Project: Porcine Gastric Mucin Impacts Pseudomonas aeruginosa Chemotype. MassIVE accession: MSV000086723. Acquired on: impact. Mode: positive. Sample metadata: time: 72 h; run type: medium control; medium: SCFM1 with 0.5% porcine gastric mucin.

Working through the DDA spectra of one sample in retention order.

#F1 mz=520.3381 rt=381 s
70.0654 <1>
86.0950 <6> = C5H12N+
104.1064 <31> = C5H14NO+
124.9986 <7> = C2H6O4P+
166.0612 <4>
167.0678 <1>
184.0732 <100> = C5H15NO4P+
258.1096 <4>
337.2729 <6> = C21H37O3+ (C5H14NO4P lost)
338.2810 <2>
502.3299 <6>
520.3376 <16> = C26H51NO7P+ precursor
ID: Level 3: LPC 18:2 | C26H50NO7P | [M+H]+.

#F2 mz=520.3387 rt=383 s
104.1072 <43> = C5H14NO+
115.0899 <5>
125.0002 <14>
157.0287 <5>
184.0722 <100> = C5H15NO4P+
232.0641 <5>
270.8524 <4>
295.1523 <4>
332.3301 <4> = C23H42N+ (C3H9O7P lost)
337.2737 <19>
362.2158 <4>
443.0077 <5>
502.3257 <4> = C26H49NO6P+ (H2O lost)
520.3358 <25> = C26H51NO7P+ precursor
ID: Fragments are those of a lysophosphatidylcholine. Mass fits LPC 18:2, C26H50NO7P, as [M+H]+.

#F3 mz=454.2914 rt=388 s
95.0846 <3>
98.9835 <2>
124.0158 <1>
142.0247 <2>
155.0110 <4>
173.0192 <1>
216.0628 <3>
239.2360 <3>
257.2442 <1>
282.2785 <16> = C18H36NO+ (C3H9O6P lost)
313.2732 <100> = C19H37O3+ (C2H8NO4P lost)
314.2758 <20>
315.2797 <2>
393.2374 <1>
ID: [M+H]+ of LPE 16:0, C21H44NO7P (rule-based lipid annotation). Branching and the place of the chain on the backbone are not determined.

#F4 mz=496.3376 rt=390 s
86.0959 <5> = C5H12N+
104.1058 <3>
124.9362 <5>
136.9299 <2>
155.0095 <2>
167.9794 <13>
184.0727 <100> = C5H15NO4P+
185.0759 <6>
216.9826 <2>
240.0893 <1>
313.2738 <1>
437.2023 <23>
439.2114 <2>
496.3344 <5> = C24H51NO7P+ precursor
ID: LPC 16:0, C24H50NO7P, [M+H]+; lysophosphatidylcholine by its class-specific fragments.

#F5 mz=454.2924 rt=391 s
71.0839 <3>
85.0998 <4> = C6H13+
95.0841 <3>
98.9826 <4>
109.1015 <4> = C8H13+
124.0153 <2>
155.0104 <4>
173.0194 <2>
239.2371 <3>
257.2500 <2>
282.2794 <19>
313.2738 <100>
314.2763 <19>
315.2785 <2>
ID: Fragments are those of a lysophosphatidylethanolamine. Mass fits LPE 16:0, C21H44NO7P, as [M+H]+.

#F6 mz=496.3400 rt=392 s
86.0955 <5> = C5H12N+
104.1062 <27> = C5H14NO+
105.1090 <1>
124.9991 <6> = C2H6O4P+
166.0618 <3>
184.0733 <100> = C12H10NO+
185.0762 <5>
258.1098 <2>
313.2727 <3>
478.3290 <4> = C24H49NO6P+ (H2O lost)
479.3315 <1>
496.3399 <20> = C24H51NO7P+ precursor
ID: Level 3: LPC 16:0 | C24H50NO7P | [M+H]+.

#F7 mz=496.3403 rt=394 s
86.0957 <5> = C5H12N+
104.1064 <26> = C5H14NO+
105.1088 <1>
124.9992 <5> = C2H6O4P+
166.0620 <3>
184.0736 <100> = C12H10NO+
185.0757 <5>
258.1104 <2>
313.2733 <4>
478.3296 <4>
496.3409 <17> = C24H51NO7P+ precursor
ID: [M+H]+ of LPC 16:0, C24H50NO7P (rule-based lipid annotation).

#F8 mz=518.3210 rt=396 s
104.1062 <28> = C5H14NO+
125.0028 <2>
146.9813 <26> = C2H5NaO4P+
166.0596 <1>
184.0727 <33>
313.2735 <19>
347.2221 <2>
415.2231 <4>
459.2477 <100> = C21H41NaO7P+ (C3H9N lost)
460.2532 <28>
461.2556 <3>
478.3333 <3>
486.2794 <2>
518.3197 <22> = C24H50NNaO7P+ precursor
ID: Lipid LPC 16:0 (C24H50NO7P, [M+Na]+); chains and positions are not fixed.
